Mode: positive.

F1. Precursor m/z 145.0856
above 50% of base peak:
127.075 [C7H11O2+ (H2O lost)]
15-50%:
81.069 [C6H9+ (CH2O2 + H2O lost)] 109.064 [C7H9O+ (2 H2O lost)]
below 15%:
84.958 97.991 104.007 105.037 122.013 133.047 145.086 [C7H13O3+ precursor]
C7H13O3+; most likely C7H12O3 as [M+H]+. No structure assigned. Retention 0.9 min.

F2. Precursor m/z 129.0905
above 50% of base peak:
129.091 [C7H13O2+ precursor]
15-50%:
93.069 [C7H9+ (2 H2O lost)]
below 15%:
82.065 83.085 [C6H11+ (CH2O2 lost)] 84.086 91.037 105.046 111.080 [C7H11O+ (H2O lost)] 114.982
C7H13O2+; most likely C7H12O2 as [M+H]+. No structure assigned. Retention 3.2 min.
Possible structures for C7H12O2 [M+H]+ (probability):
Cyclohexanecarboxylic acid, O=C(O)C1CCCCC1: 0.16
Heptan-2,5-dione, CCC(=O)CCC(C)=O: 0.03
not listed: 0.81

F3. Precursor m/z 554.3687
above 50% of base peak:
162.076 [C6H12NO4+]
15-50%:
180.088 [C6H14NO5+] 554.371 [C30H52NO8+ precursor]
below 15%:
96.042 126.056 [C6H8NO2+] 144.065 [C6H10NO3+] 163.081 173.144 357.282 552.179
C30H52NO8+; most likely C30H51NO8 as [M+H]+. No structure assigned. Likely class: Steroids and steroid derivatives. Retention 3.7 min.
Possible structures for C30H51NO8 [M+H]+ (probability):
CC(CCC(=O)O)C1CCC2C3C(OC4OC(CO)C(O)C(O)C4N)CC4CC(O)CCC4(C)C3CCC12C (in silico): 0.17
CC(CCC(=O)O)C1CCC2C3C(O)CC4CC(OC5OC(CO)C(O)C(O)C5N)CCC4(C)C3CCC12C (in silico): 0.03
not listed: 0.80

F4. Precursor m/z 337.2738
above 50% of base peak:
337.274 [C21H37O3+ precursor]
below 15%:
81.070 [C6H9+] 95.084 [C7H11+] 97.100 [C7H13+] 109.103 119.086 [C9H11+] 121.102 [C9H13+] 135.116 [C10H15+] 137.137 245.227 [C18H29+ (C3H8O3 lost)]
Composition C21H37O3+; not identified further. Retention 6.7 min.
Possible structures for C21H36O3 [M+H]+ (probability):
Pregnanetriol, CC(O)C1(O)CCC2C3CCC4CC(O)CCC4(C)C3CCC21C: 0.10
oxiran-2-ylmethyl (9Z,12Z)-octadeca-9,12-dienoate, CCCCCC=CCC=CCCCCCCCC(=O)OCC1CO1: 0.06
oxetan-2-yl (9Z,12Z)-octadeca-9,12-dienoate, CCCCCC=CCC=CCCCCCCCC(=O)OC1CCO1: 0.05
not listed: 0.79

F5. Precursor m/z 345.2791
above 50% of base peak:
123.043 [C7H7O2+] 345.280 [C23H37O2+ precursor]
15-50%:
83.086 [C6H11+] 97.104 149.059 [C9H9O2+] 163.074 [C10H11O2+]
below 15%:
95.086 [C7H11+] 111.117 [C8H15+] 164.081 177.090
Composition C23H37O2+; not identified further. Retention 7.3 min.

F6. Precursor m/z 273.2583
above 50% of base peak:
149.133 [C11H17+] 163.149 [C12H19+] 273.258 [C20H33+ precursor]
15-50%:
81.070 [C6H9+] 95.085 [C7H11+] 109.100 123.115 137.132 [C10H17+] 177.166
below 15%:
217.196 [C16H25+ (C4H8 lost)]
Composition C20H33+; not identified further. Retention 7.3 min.

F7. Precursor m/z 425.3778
above 50% of base peak:
245.227 [C18H29+] 425.377 [C30H49O+ precursor]
15-50%:
90.977 107.085 [C8H11+] 149.133 [C11H17+] 165.127 [C11H17O+] 193.160 [C13H21O+] 231.213 261.219
below 15%:
175.147 [C13H19+]
Composition C30H49O+; not identified further. Retention 8.8 min.

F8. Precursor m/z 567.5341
above 50% of base peak:
265.252 [C18H33O+] 283.266 311.294 [C20H39O2+]
15-50%:
135.116 [C10H15+] 247.242 [C18H31+] 266.257 267.269 [C18H35O+] 285.277 [C18H37O2+] 300.287 312.294
Composition C36H71O4+; not identified further. Likely class: Fatty Acyls. Retention 9.4 min.

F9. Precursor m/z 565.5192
above 50% of base peak:
245.226 [C18H29+] 263.239 [C18H31O+] 309.279 [C20H37O2+]
15-50%:
83.087 [C6H11+] 95.084 125.094 246.229 264.238 310.281 563.390
Composition C36H69O4+; not identified further. Retention 9.7 min.

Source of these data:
Organism: Homo sapiens
Acquired on: impact
Study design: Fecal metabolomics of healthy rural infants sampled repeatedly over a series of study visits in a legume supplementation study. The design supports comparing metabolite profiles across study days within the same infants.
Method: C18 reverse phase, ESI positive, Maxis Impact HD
Material: feces
Clinical group: healthy
Time: day 24
Extract: ethanol-water (9:1)
Study: Malawi Legume Study
Keywords: Stool, metabolomics
Repository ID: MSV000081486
